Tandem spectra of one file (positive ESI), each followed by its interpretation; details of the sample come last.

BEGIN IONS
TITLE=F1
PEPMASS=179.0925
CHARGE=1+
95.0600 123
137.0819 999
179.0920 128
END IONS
Ion formula C8H11N4O+; adduct and structure open. Estimated probability 1.00. tR 25.1 min.
Peak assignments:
95.0600: C5H7N2+
137.0819: C6H9N4+
179.0920: C8H11N4O+ (precursor)

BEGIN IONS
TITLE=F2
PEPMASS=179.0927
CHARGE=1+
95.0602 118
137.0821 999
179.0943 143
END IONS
Ion formula C8H11N4O+; adduct and structure open. Estimated probability 1.00. tR 25.4 min.
Peak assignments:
95.0602: C5H7N2+
137.0821: C6H9N4+
179.0943: C8H11N4O+ (precursor)

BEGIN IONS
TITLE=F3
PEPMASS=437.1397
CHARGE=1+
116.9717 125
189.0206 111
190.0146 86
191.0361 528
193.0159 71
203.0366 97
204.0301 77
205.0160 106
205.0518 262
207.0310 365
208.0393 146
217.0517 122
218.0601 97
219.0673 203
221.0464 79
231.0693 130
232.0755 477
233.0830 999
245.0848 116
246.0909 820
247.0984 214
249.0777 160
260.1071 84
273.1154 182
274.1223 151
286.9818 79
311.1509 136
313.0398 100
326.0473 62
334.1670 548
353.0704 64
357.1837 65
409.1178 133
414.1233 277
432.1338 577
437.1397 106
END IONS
No annotation. tR 24.9 min.

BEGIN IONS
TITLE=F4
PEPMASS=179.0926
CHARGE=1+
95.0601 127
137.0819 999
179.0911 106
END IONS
Likely formula C8H10N4O ([M+H]+, ion C8H11N4O+). Estimated probability 0.91. tR 25.1 min.
Peak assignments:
95.0601: C5H7N2+
137.0819: C6H9N4+
179.0911: C8H11N4O+ (precursor)

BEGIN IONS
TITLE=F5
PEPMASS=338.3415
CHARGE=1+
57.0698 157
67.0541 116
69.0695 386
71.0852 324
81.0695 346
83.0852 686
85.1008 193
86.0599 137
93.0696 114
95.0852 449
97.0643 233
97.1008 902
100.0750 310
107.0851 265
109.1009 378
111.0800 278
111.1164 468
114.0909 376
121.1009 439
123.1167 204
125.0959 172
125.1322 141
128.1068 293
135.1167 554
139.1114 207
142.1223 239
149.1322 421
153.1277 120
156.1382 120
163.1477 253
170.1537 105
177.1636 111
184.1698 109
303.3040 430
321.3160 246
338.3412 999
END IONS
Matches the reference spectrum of FA 22:1 amide: C22H43NO, ion [M+H]+. Double-bond position and branching are not determined. tR 22.5 min.
Peak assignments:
57.0698: C4H9+
67.0541: C5H7+
69.0695: C5H9+
71.0852: C5H11+
81.0695: C6H9+
83.0852: C6H11+
85.1008: C6H13+
86.0599: C4H8NO+
93.0696: C7H9+
95.0852: C7H11+
97.0643: C6H9O+
97.1008: C7H13+
100.0750: C5H10NO+
107.0851: C8H11+
109.1009: C8H13+
111.0800: C7H11O+
111.1164: C8H15+
114.0909: C6H12NO+
121.1009: C9H13+
123.1167: C9H15+
125.0959: C8H13O+
125.1322: C9H17+
128.1068: C7H14NO+
135.1167: C10H15+
139.1114: C9H15O+
142.1223: C8H16NO+
149.1322: C11H17+
153.1277: C10H17O+
156.1382: C9H18NO+
163.1477: C12H19+
170.1537: C10H20NO+
177.1636: C13H21+
184.1698: C11H22NO+
303.3040: C22H39+
338.3412: C22H44NO+ (precursor)

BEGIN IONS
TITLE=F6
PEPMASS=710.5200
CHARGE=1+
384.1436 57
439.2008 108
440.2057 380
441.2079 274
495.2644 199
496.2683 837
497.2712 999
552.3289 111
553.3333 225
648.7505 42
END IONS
Unassigned. tR 22.9 min.

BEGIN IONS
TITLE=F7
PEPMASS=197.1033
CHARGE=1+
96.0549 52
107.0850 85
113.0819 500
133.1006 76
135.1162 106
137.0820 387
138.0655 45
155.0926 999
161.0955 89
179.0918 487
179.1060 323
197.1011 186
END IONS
Likely formula C8H12N4O2 ([M+H]+, ion C8H13N4O2+). Estimated probability 0.98. tR 25.4 min.
Peak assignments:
96.0549: C4H6N3+
113.0819: C4H9N4+
137.0820: C6H9N4+
138.0655: C6H8N3O+
155.0926: C6H11N4O+
179.0918: C8H11N4O+
197.1011: C8H13N4O2+ (precursor)

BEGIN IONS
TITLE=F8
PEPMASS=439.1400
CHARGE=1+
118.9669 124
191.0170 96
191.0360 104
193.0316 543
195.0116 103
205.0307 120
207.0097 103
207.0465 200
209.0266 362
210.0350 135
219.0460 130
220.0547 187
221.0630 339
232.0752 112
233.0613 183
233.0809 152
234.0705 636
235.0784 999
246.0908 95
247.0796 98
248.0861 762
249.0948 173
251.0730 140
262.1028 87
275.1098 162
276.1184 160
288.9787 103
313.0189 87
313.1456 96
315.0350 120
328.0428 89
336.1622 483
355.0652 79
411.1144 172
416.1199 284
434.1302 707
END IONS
Unknown. tR 24.9 min.

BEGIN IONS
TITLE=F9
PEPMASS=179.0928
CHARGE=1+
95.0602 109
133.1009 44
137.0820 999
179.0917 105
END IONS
Ion formula C8H11N4O+; adduct and structure open. Estimated probability 1.00. tR 25.2 min.
Peak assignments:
95.0602: C5H7N2+
137.0820: C6H9N4+
179.0917: C8H11N4O+ (precursor)

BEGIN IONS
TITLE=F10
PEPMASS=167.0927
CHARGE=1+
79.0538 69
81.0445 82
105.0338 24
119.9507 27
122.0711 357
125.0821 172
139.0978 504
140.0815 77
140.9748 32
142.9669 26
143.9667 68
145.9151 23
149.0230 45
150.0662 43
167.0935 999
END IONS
Ion formula C7H11N4O+; adduct and structure open. Estimated probability 0.93. tR 25.2 min.
Peak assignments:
81.0445: C4H5N2+
122.0711: C6H8N3+
125.0821: C5H9N4+
139.0978: C6H11N4+
140.0815: C6H10N3O+
150.0662: C7H8N3O+
167.0935: C7H11N4O+ (precursor)

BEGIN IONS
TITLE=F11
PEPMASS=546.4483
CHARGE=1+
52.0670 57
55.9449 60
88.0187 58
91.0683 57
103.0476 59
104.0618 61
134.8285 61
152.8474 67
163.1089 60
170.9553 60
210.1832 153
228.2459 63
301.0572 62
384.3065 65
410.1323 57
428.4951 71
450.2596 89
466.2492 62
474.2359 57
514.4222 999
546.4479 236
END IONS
No annotation. tR 22.6 min.

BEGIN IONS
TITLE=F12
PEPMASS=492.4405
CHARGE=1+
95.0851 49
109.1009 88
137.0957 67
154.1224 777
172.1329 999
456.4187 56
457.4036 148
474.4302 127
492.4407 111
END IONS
Best ion formula, uncertain: C31H58NO3+. Estimated probability 0.87. tR 22.6 min.
Peak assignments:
95.0851: C7H11+
109.1009: C8H13+
137.0957: C9H13O+
154.1224: C9H16NO+
172.1329: C9H18NO2+
456.4187: C31H54NO+
457.4036: C31H53O2+
474.4302: C31H56NO2+
492.4407: C31H58NO3+ (precursor)

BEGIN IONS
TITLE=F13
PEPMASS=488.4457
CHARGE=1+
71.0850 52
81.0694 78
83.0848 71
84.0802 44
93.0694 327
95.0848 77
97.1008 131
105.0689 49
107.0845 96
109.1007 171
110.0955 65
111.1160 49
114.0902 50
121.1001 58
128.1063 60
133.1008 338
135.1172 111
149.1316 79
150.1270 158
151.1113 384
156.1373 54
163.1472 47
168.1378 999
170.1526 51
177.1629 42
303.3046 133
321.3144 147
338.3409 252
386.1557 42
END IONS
Ion formula C32H58NO2+; adduct and structure open. Estimated probability 0.93. tR 22.5 min.
Peak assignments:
71.0850: C5H11+
81.0694: C6H9+
83.0848: C6H11+
84.0802: C5H10N+
93.0694: C7H9+
95.0848: C7H11+
97.1008: C7H13+
105.0689: C8H9+
107.0845: C8H11+
109.1007: C8H13+
110.0955: C7H12N+
111.1160: C8H15+
114.0902: C6H12NO+
121.1001: C9H13+
128.1063: C7H14NO+
133.1008: C10H13+
135.1172: C10H15+
149.1316: C11H17+
150.1270: C10H16N+
151.1113: C10H15O+
156.1373: C9H18NO+
163.1472: C12H19+
168.1378: C10H18NO+
170.1526: C10H20NO+
177.1629: C13H21+
303.3046: C22H39+
321.3144: C22H41O+
338.3409: C22H44NO+

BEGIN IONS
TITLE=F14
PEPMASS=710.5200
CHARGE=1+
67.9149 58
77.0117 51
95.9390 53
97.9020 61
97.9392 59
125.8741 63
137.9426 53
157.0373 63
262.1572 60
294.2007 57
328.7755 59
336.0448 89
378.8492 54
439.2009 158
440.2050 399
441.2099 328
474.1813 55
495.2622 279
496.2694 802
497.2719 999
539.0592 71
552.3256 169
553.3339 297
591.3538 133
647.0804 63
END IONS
Unassigned. tR 23.1 min.

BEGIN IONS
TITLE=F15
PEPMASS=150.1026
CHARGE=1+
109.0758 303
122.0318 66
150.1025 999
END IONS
Ion formula C8H12N3+; adduct and structure open. Estimated probability 0.99. tR 25.4 min.
Peak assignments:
109.0758: C6H9N2+
150.1025: C8H12N3+ (precursor)

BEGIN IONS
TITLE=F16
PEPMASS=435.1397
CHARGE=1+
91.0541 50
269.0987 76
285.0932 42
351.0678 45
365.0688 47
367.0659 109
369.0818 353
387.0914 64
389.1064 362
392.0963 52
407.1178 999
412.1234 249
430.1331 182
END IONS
Unknown. tR 25.0 min.

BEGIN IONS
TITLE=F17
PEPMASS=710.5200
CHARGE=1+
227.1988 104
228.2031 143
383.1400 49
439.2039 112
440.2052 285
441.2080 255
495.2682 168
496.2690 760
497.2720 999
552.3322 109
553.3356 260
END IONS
Unassigned. tR 22.9 min.

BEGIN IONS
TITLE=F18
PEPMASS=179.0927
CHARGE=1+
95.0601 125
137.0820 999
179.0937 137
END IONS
Ion formula C8H11N4O+; adduct and structure open. Estimated probability 1.00. tR 25.4 min.
Peak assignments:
95.0601: C5H7N2+
137.0820: C6H9N4+
179.0937: C8H11N4O+ (precursor)

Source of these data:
Source given for the study: environmental samples
Mass spectrometer: Q Exactive
Study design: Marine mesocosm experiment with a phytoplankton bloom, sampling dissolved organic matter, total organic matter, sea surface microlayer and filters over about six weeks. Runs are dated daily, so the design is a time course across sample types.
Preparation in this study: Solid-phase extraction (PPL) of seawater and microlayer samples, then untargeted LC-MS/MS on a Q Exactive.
Setting: seaspray mesocosm
Material: sea surface microlayer
Extract: solid-phase extraction (PPL)
Dataset: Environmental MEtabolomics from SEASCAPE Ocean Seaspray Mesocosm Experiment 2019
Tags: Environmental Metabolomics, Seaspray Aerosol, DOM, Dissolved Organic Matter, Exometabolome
